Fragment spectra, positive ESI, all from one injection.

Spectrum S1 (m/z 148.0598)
(56.0491,12.3) (C3H6N+ (C2H4O4 lost))
(84.0437,100.0) (C4H6NO+ (CH2O2 + H2O lost))
(102.0542,11.9) (C4H8NO2+ (CH2O2 lost))
(130.0490,5.2) (C5H8NO3+ (H2O lost))
Call: Putatively glutamic acid (C5H9NO4, [M+H]+): NC(CCC(=O)O)C(=O)O. (Organic acids and derivatives > Carboxylic acids and derivatives). Elutes at 1.0 min.

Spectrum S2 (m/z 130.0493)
(58.0647,10.0) (C3H8N+ (C2O3 lost))
(68.0489,63.6) (C4H6N+ (CH2O3 lost))
(86.0593,100.0) (C4H8NO+ (CO2 lost))
(86.0957,15.5)
Call: Ion formula C5H8NO3+; adduct and structure open. (p = 0.99). Elutes at 1.0 min.

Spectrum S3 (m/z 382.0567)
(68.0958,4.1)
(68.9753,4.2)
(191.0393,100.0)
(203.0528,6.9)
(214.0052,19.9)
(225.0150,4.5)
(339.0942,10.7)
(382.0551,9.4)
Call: No annotation. Elutes at 1.0 min.

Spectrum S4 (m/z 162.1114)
(57.0331,18.2) (C3H5O+)
(58.0647,5.7) (C3H8N+)
(59.0725,6.0)
(60.0803,100.0) (C3H10N+)
(85.0277,73.0) (C4H5O2+ (C3H11NO lost))
(102.0906,50.8) (C5H12NO+ (C2H4O2 lost))
(103.0382,94.8) (C4H7O3+ (C3H9N lost))
(162.1118,67.9) (C7H16NO3+ precursor)
Call: Ion formula C7H16NO3+; adduct and structure open. Class: Organonitrogen compounds. (p = 1.00). Elutes at 1.1 min.

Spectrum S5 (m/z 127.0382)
(53.0019,10.7) (C3HO+ (C3H6O2 lost))
(53.0382,100.0) (C4H5+ (C2H2O3 lost))
(55.0174,44.6) (C3H3O+ (C3H4O2 lost))
(55.0539,8.3) (C4H7+ (C2O3 lost))
(57.0332,11.1) (C3H5O+ (C3H2O2 lost))
(69.0330,42.0) (C4H5O+ (C2H2O2 lost))
(71.0487,12.3) (C4H7O+ (C2O2 lost))
(81.0328,88.1) (C5H5O+ (CH2O2 lost))
(81.0689,8.1)
(85.0277,8.7) (C4H5O2+ (C2H2O lost))
(97.0278,14.6) (C5H5O2+ (CH2O lost))
(99.0435,8.0) (C5H7O2+ (CO lost))
(109.0275,40.6) (C6H5O2+ (H2O lost))
(127.0381,96.4) (C6H7O3+ precursor)
Call: Ion formula C6H7O3+; adduct and structure open. (p = 1.00). Elutes at 1.1 min.

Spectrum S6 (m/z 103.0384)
(56.0490,7.3)
(56.9644,8.0)
(57.0331,100.0) (C3H5O+ (CH2O2 lost))
(57.0524,16.2)
(58.0647,13.2)
(59.0680,12.5)
(59.0725,9.6)
(60.0759,10.7)
(61.0279,5.7) (C2H5O2+ (C2H2O lost))
(72.0439,6.1)
(77.0380,4.3)
(85.0277,92.1) (C4H5O2+ (H2O lost))
(95.0484,17.1)
(103.0382,37.2) (C4H7O3+ precursor)
Call: Ion formula C4H7O3+; adduct and structure open. May be an in-source fragment. (p = 0.98). Elutes at 1.1 min.

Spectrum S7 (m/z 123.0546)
(53.0381,8.1) (C4H5+ (C2H2N2O lost))
(61.0391,5.8)
(63.0433,5.9)
(78.0331,6.9) (C5H4N+ (CH3NO lost))
(80.0487,90.1) (C5H6N+ (HNCO lost))
(96.0435,24.8) (C5H6NO+ (HCN lost))
(123.0543,100.0) (C6H7N2O+ precursor)
Call: Neutral formula C6H6N2O ([M+H]+); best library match Nicotinamide, SMILES NC(=O)c1cccnc1. (Organoheterocyclic compounds > Pyridines and derivatives). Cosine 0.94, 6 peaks. Elutes at 1.1 min.

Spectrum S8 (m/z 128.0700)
(53.0382,4.6) (C4H5+ (C2H5NO2 lost))
(54.0334,4.5)
(55.0538,43.1) (C4H7+ (C2H3NO2 lost))
(56.0491,4.1) (C3H6N+ (C3H4O2 lost))
(67.0411,6.9)
(70.0646,34.6) (C4H8N+ (C2H2O2 lost))
(80.0489,5.2)
(82.0644,100.0) (C5H8N+ (CH2O2 lost))
(100.0750,26.7)
(110.0592,6.2)
(128.0699,26.6) (C6H10NO2+ precursor)
Call: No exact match. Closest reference: N-Methylvaline, CNC(C(=O)O)C(C)C ([M+H]+ 132.1019), shifted by -4.0313 (-H4). Formula C6H9NO2, [M+H]+. Likely change: four fewer hydrogens (two more double bonds or rings). The scaffold is a hypothesis. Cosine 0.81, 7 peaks. Elutes at 1.1 min.

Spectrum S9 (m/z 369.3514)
(69.0691,20.6) (C5H9+)
(81.0690,32.4) (C6H9+)
(83.0846,26.2) (C6H11+)
(95.0846,44.9) (C7H11+)
(107.0845,22.3) (C8H11+)
(109.1002,46.1) (C8H13+)
(121.1001,21.5) (C9H13+)
(133.1001,19.7) (C10H13+)
(135.1158,42.4) (C10H15+)
(147.1157,71.1) (C11H15+)
(149.1313,21.7) (C11H17+)
(161.1313,58.4) (C12H17+)
(175.1467,24.6) (C13H19+)
(369.3501,100.0) (C27H45+ precursor)
Call: Ion formula C27H45+; adduct and structure open. Class: Steroids and steroid derivatives. (p = 1.00). Elutes at 1.1 min.

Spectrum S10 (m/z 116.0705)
(56.0491,4.5) (C3H6N+ (C2H4O2 lost))
(70.0645,100.0) (C4H8N+ pyrrolinium (proline/pyrrolidine immonium))
(74.0594,7.9) (C3H8NO+ (C2H2O lost))
(98.0705,39.0)
(116.0698,13.8) (C5H10NO2+ precursor)
Call: Proline, O=C(O)C1CCCN1; C5H9NO2, [M+H]+. No standard was run. Class: Carboxylic acids and derivatives. (p = 0.93). Elutes at 1.1 min.
Structure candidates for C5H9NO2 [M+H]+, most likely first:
  Proline, O=C(O)C1CCCN1, p=0.93
  none of these, p=0.07

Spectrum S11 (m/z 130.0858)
(56.0491,23.0) (C3H6N+ (C3H6O2 lost))
(57.0524,7.9)
(83.0597,25.4)
(84.0437,100.0) (C4H6NO+ (C2H6O lost))
(84.0568,15.4)
(84.0630,89.3)
(84.0801,23.3) (C5H10N+ (CH2O2 lost))
(85.0277,4.4) (C4H5O2+ (C2H7N lost))
Call: Likely formula C6H11NO2 ([M+H]+, ion C6H12NO2+). (p = 0.94). Elutes at 1.1 min.

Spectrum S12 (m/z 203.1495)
(70.0645,100.0) (C4H8N+)
(71.0598,32.1) (C3H7N2+)
(72.0801,5.6) (C4H10N+)
(88.0862,27.4) (C3H10N3+)
(115.0858,6.4) (C5H11N2O+ (C3H8N2O lost))
(116.0698,41.3) (C5H10NO2+ (C3H9N3 lost))
(158.1279,20.1) (C7H16N3O+ (CH3NO lost))
(172.1071,6.8) (C7H14N3O2+ (CH5N lost))
(203.1493,18.3) (C8H19N4O2+ precursor)
Call: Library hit: Symmetric dimethylarginine; C8H18N4O2; [M+H]+; CN=C(NC)NCCCC(N)C(=O)O. Alternative with the same formula: N,N-dimethylarginine (CN(C)C(=N)NCCCC(N)C(=O)O). Belongs to Carboxylic acids and derivatives. Elutes at 1.2 min.

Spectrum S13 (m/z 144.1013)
(53.0382,6.9) (C4H5+ (C3H9NO2 lost))
(55.0174,30.0) (C3H3O+ (C4H11NO lost))
(55.0538,13.1) (C4H7+ (C3H7NO2 lost))
(56.0490,16.8) (C3H6N+ (C4H8O2 lost))
(58.0647,7.3) (C3H8N+ (C4H6O2 lost))
(60.0803,11.8) (C3H10N+ (C4H4O2 lost))
(70.0646,58.3) (C4H8N+ (C3H6O2 lost))
(84.0437,23.3) (C4H6NO+ (C3H8O lost))
(85.0277,40.3) (C4H5O2+ (C3H9N lost))
(96.0435,7.4) (C5H6NO+ (C2H8O lost))
(98.0592,100.0) (C5H8NO+ (C2H6O lost))
(98.0956,47.5) (C6H12N+ (CH2O2 lost))
(126.0540,7.8)
(144.1011,9.5) (C7H14NO2+ precursor)
Call: Ion formula C7H14NO2+; adduct and structure open. (p = 0.99). Elutes at 1.2 min.

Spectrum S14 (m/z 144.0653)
(55.0174,27.7) (C3H3O+ (C3H7NO2 lost))
(55.0538,16.1) (C4H7+ (C2H3NO3 lost))
(56.0490,21.9) (C3H6N+ (C3H4O3 lost))
(58.0283,9.2) (C2H4NO+ (C4H6O2 lost))
(69.0329,8.1) (C4H5O+ (C2H5NO2 lost))
(70.0645,59.6) (C4H8N+ (C2H2O3 lost))
(84.0437,23.9) (C4H6NO+ (C2H4O2 lost))
(84.0800,8.9)
(85.0277,13.7) (C4H5O2+ (C2H5NO lost))
(96.0436,8.9) (C5H6NO+ (CH4O2 lost))
(98.0592,100.0) (C5H8NO+ (CH2O2 lost))
(98.0956,48.6)
(126.0541,8.2) (C6H8NO2+ (H2O lost))
(144.0646,32.3) (C6H10NO3+ precursor)
Call: Ion formula C6H10NO3+; adduct and structure open. (p = 0.95). Elutes at 1.2 min.

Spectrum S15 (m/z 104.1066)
(58.0647,100.0) (C3H8N+ (C2H6O lost))
(59.0725,4.1)
(60.0803,60.5) (C3H10N+ (C2H4O lost))
(104.1062,71.4) (C5H14NO+ precursor)
Call: Ion formula C5H14NO+; adduct and structure open. Class: Organonitrogen compounds. (p = 1.00). Elutes at 1.2 min.

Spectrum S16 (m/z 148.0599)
(56.0491,13.1) (C3H6N+ (C2H4O4 lost))
(67.0537,4.6)
(84.0437,100.0) (C4H6NO+ (CH2O2 + H2O lost))
(84.0801,20.6)
(85.0641,5.1)
(102.0541,12.5) (C4H8NO2+ (CH2O2 lost))
(130.0490,4.6) (C5H8NO3+ (H2O lost))
Call: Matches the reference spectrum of glutamic acid. Formula C5H9NO4, ion [M+H]+, structure NC(CCC(=O)O)C(=O)O. Class: Organic acids and derivatives > Carboxylic acids and derivatives. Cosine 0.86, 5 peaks. Elutes at 1.2 min.

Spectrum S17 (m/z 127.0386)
(53.0382,49.7) (C4H5+ (C2H2O3 lost))
(55.0174,44.8) (C3H3O+ (C3H4O2 lost))
(55.0538,10.1) (C4H7+ (C2O3 lost))
(56.0491,5.0)
(57.0331,7.8) (C3H5O+ (C3H2O2 lost))
(69.0329,8.2) (C4H5O+ (C2H2O2 lost))
(71.0486,16.3) (C4H7O+ (C2O2 lost))
(81.0328,32.4) (C5H5O+ (CH2O2 lost))
(81.0692,6.6)
(83.0121,4.0) (C4H3O2+ (C2H4O lost))
(83.0485,3.7) (C5H7O+ (CO2 lost))
(99.0433,10.4) (C5H7O2+ (CO lost))
(109.0276,22.0) (C6H5O2+ (H2O lost))
(127.0381,100.0) (C6H7O3+ precursor)
Call: Ion formula C6H7O3+; adduct and structure open. (p = 0.99). Elutes at 1.3 min.

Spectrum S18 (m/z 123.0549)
(53.0382,10.9) (C4H5+ (C2H2N2O lost))
(67.0537,5.4)
(78.0332,7.5) (C5H4N+ (CH3NO lost))
(80.0488,100.0) (C5H6N+ (HNCO lost))
(95.0484,5.5)
(96.0437,26.6) (C5H6NO+ (HCN lost))
(123.0544,97.2) (C6H7N2O+ precursor)
Call: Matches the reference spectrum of Nicotinamide. Formula C6H6N2O, ion [M+H]+, structure NC(=O)c1cccnc1. Compound class: Organoheterocyclic compounds > Pyridines and derivatives. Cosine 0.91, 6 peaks. Elutes at 1.3 min.

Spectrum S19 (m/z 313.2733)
(55.0537,7.2) (C4H7+)
(57.0329,27.7) (C3H5O+)
(57.0693,100.0) (C4H9+)
(67.0536,11.1) (C5H7+)
(69.0692,12.9) (C5H9+)
(71.0848,56.5) (C5H11+)
(81.0691,21.3) (C6H9+)
(83.0847,15.3) (C6H11+)
(85.1003,30.4) (C6H13+)
(95.0846,30.5) (C7H11+)
(97.1003,8.5) (C7H13+)
(109.1001,11.3) (C8H13+)
(156.9329,6.2)
(313.2723,48.8) (C19H37O3+ precursor)
Call: [M+H-H2O]+ of MG 16:0, C19H38O4. (p = 0.92). Elutes at 1.3 min.

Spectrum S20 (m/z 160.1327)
(55.0538,100.0) (C4H7+)
(59.0487,20.0) (C3H7O+)
(60.0803,69.9) (C3H10N+)
(83.0485,23.2) (C5H7O+ (C3H11NO lost))
(101.0590,69.8) (C5H9O2+ (C3H9N lost))
(160.1326,55.0) (C8H18NO2+ precursor)
Call: Ion formula C8H18NO2+; adduct and structure open. (p = 1.00). Elutes at 1.3 min.

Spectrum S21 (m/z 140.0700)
(56.0490,7.0) (C3H6N+ (C4H4O2 lost))
(56.9643,23.4)
(67.0537,13.4) (C5H7+ (C2H3NO2 lost))
(68.0487,9.4) (C4H6N+ (C3H4O2 lost))
(70.0646,9.0) (C4H8N+ (C3H2O2 lost))
(80.0488,18.5) (C5H6N+ (C2H4O2 lost))
(84.0439,7.1) (C4H6NO+ (C3H4O lost))
(94.0643,100.0) (C6H8N+ (CH2O2 lost))
(96.0436,10.2) (C5H6NO+ (C2H4O lost))
(98.0598,7.5) (C5H8NO+ (C2H2O lost))
(112.0385,11.0) (C5H6NO2+ (C2H4 lost))
(112.0747,14.9) (C6H10NO+ (CO lost))
(122.0594,21.3) (C7H8NO+ (H2O lost))
(140.0694,32.9) (C7H10NO2+ precursor)
Call: Ion formula C7H10NO2+; adduct and structure open. (p = 1.00). Elutes at 1.4 min.
Structure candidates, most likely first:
  deferiprone, Cc1c(O)c(=O)ccn1C as [M+H]+, p=0.07
  5-(hydroxymethyl)-1-methylpyrrole-2-carbaldehyde, Cn1c(C=O)ccc1CO as [M+H]+, p=0.06
  1,4-dimethylpyridin-1-ium-2,3-diol, Cc1cc[n+](C)c(O)c1O as [M+H]+, p=0.03
  none of these, p=0.84

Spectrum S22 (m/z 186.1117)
(82.0644,28.6) (C5H8N+)
(83.0722,5.2)
(84.0801,4.6)
(91.0535,4.4)
(93.0691,4.4) (C7H9+ (C2H7NO3 lost))
(100.0749,10.7) (C5H10NO+ (C4H6O2 lost))
(119.0484,5.5)
(124.1113,7.6) (C8H14N+ (CH2O3 lost))
(150.0903,4.4)
(168.1009,100.0) (C9H14NO2+ (H2O lost))
(186.1114,78.1) (C9H16NO3+ precursor)
Call: Tentative: Ecgonine (C9H15NO3, [M+H]+), C12CCC(C(C(=O)O)C(O)C1)N2C, or a close isomer. Belongs to Alkaloids and derivatives > Tropane alkaloids. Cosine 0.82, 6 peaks. Elutes at 1.4 min.

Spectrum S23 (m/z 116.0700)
(55.0538,39.5) (C4H7+ (CH3NO2 lost))
(57.0569,4.5)
(58.0647,15.5) (C3H8N+ (C2H2O2 lost))
(59.0725,14.8)
(70.0645,13.4) (C4H8N+ (CH2O2 lost))
(72.0801,100.0) (C4H10N+ (CO2 lost))
(91.0535,28.5)
Call: Ion formula C5H10NO2+; adduct and structure open. (p = 0.93). Elutes at 1.4 min.

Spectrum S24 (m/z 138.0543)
(55.0537,11.6) (C4H7+ (C3HNO2 lost))
(56.9645,11.1)
(65.0380,28.5) (C5H5+ (C2H3NO2 lost))
(67.0537,21.9) (C5H7+ (C2HNO2 lost))
(68.0490,11.2) (C4H6N+ (C3H2O2 lost))
(80.0488,24.9) (C5H6N+ (C2H2O2 lost))
(82.0644,26.8) (C5H8N+ (C2O2 lost))
(92.0488,18.7) (C6H6N+ (CH2O2 lost))
(94.0281,45.2) (C5H4NO+ (C2H4O lost))
(94.0643,17.6) (C6H8N+ (CO2 lost))
(96.0435,27.3) (C5H6NO+ (C2H2O lost))
(110.0592,71.5) (C6H8NO+ (CO lost))
(120.0434,30.2) (C7H6NO+ (H2O lost))
(138.0539,100.0) (C7H8NO2+ precursor)
Call: Ion formula C7H8NO2+; adduct and structure open. (p = 1.00). Elutes at 1.4 min.

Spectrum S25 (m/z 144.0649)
(55.0538,7.1) (C4H7+ (C2H3NO3 lost))
(56.0490,6.7) (C3H6N+ (C3H4O3 lost))
(58.0647,18.8) (C3H8N+ (C3H2O3 lost))
(70.0646,17.6) (C4H8N+ (C2H2O3 lost))
(84.0437,7.5) (C4H6NO+ (C2H4O2 lost))
(84.0801,100.0)
(98.0592,24.7) (C5H8NO+ (CH2O2 lost))
(98.0956,17.3)
(102.0541,5.4) (C4H8NO2+ (C2H2O lost))
(144.0649,7.1) (C6H10NO3+ precursor)
Call: Ion formula C6H10NO3+; adduct and structure open. (p = 0.95). Elutes at 1.4 min.

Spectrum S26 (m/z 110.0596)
(54.0334,2.8) (C3H4N+ (C3H4O lost))
(55.0538,8.3) (C4H7+ (C2HNO lost))
(56.0490,4.4) (C3H6N+ (C3H2O lost))
(65.0380,14.2) (C5H5+ (CH3NO lost))
(67.0411,19.8)
(67.0536,4.2) (C5H7+ (HNCO lost))
(68.0571,2.8)
(80.0488,6.8) (C5H6N+ (CH2O lost))
(82.0644,24.5) (C5H8N+ (CO lost))
(83.0598,5.8)
(92.0487,6.7) (C6H6N+ (H2O lost))
(93.0439,3.7)
(95.0360,3.2) (C5H5NO+•)
(110.0592,100.0) (C6H8NO+ precursor)
Call: Ion formula C6H8NO+; adduct and structure open. May be an in-source fragment. (p = 1.00). Elutes at 1.4 min.

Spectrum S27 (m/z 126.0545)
(53.0381,23.9) (C4H5+ (C2H3NO2 lost))
(55.0538,7.5) (C4H7+ (C2HNO2 lost))
(56.0490,17.0) (C3H6N+ (C3H2O2 lost))
(68.0489,7.0) (C4H6N+ (C2H2O2 lost))
(69.0567,11.3)
(70.0645,16.2) (C4H8N+ (C2O2 lost))
(80.0488,100.0) (C5H6N+ (CH2O2 lost))
(81.0327,7.9) (C5H5O+ (CH3NO lost))
(82.0644,6.4) (C5H8N+ (CO2 lost))
(83.0722,18.4)
(84.0436,8.3) (C4H6NO+ (C2H2O lost))
(98.0592,13.4) (C5H8NO+ (CO lost))
(108.0435,32.4) (C6H6NO+ (H2O lost))
(126.0540,45.8) (C6H8NO2+ precursor)
Call: Likely formula C6H7NO2 ([M+H]+, ion C6H8NO2+). (p = 0.77). Elutes at 1.4 min.
Structure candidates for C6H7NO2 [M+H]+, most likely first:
  4-Aminocatechol, Nc1ccc(O)c(O)c1, p=0.12
  4-iminocyclohexa-1,5-diene-1,3-diol, N=C1C=CC(O)=CC1O, p=0.04
  3-aminobenzene-1,2-diol, Nc1cccc(O)c1O, p=0.03
  none of these, p=0.81

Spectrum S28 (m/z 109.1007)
(53.0382,83.5) (C4H5+ (C4H8 lost))
(55.0175,20.7)
(55.0538,29.3) (C4H7+ (C4H6 lost))
(65.0381,19.2) (C5H5+ (C3H8 lost))
(67.0537,100.0) (C5H7+ (C3H6 lost))
(69.0693,10.4) (C5H9+ (C3H4 lost))
(72.9365,41.7)
(79.0536,40.7) (C6H7+ (C2H6 lost))
(81.0328,36.8)
(81.0692,44.1) (C6H9+ (C2H4 lost))
(90.9469,12.4)
(94.0406,15.7)
(95.0484,9.2)
(109.1004,26.5) (C8H13+ precursor)
Call: Ion formula C8H13+; adduct and structure open. May be an in-source fragment. (p = 1.00). Elutes at 1.4 min.

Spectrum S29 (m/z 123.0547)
(53.0382,8.5) (C4H5+ (C2H2N2O lost))
(67.0537,5.1)
(80.0488,90.3) (C5H6N+ (HNCO lost))
(81.0692,4.1)
(95.0484,6.9)
(96.0436,27.3) (C5H6NO+ (HCN lost))
(105.0025,4.8)
(123.0544,100.0) (C6H7N2O+ precursor)
Call: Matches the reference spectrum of Nicotinamide. Formula C6H6N2O, ion [M+H]+, structure O=C(N)c1cccnc1. Ambiguous: Isonicotinamide (NC(=O)c1ccncc1) fits too. (Organoheterocyclic compounds / Pyridines and derivatives). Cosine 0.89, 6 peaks. Elutes at 1.4 min.

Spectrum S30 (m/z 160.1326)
(55.0538,100.0) (C4H7+)
(56.9643,5.0)
(59.0487,20.7) (C3H7O+)
(60.0803,73.1) (C3H10N+)
(83.0485,25.2) (C5H7O+ (C3H11NO lost))
(101.0590,75.4) (C5H9O2+ (C3H9N lost))
(114.0907,4.9) (C6H12NO+ (C2H6O lost))
(117.0565,6.0)
(118.0644,17.6)
(130.0644,6.9)
(132.0801,7.7)
(160.1325,73.1) (C8H18NO2+ precursor)
Call: Ion formula C8H18NO2+; adduct and structure open. (p = 1.00). Elutes at 1.5 min.

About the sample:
Source: Homo sapiens
Acquired on: Orbitrap Fusion Lumos
Study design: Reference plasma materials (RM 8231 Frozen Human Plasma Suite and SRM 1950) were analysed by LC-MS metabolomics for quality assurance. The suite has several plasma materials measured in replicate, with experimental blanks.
Method: C18 HSS T3, positive mode
Group: suite 1 material B
Material: plasma (NIST RM 8231 suite)
Extract: cold ethanol protein precipitation
Dataset: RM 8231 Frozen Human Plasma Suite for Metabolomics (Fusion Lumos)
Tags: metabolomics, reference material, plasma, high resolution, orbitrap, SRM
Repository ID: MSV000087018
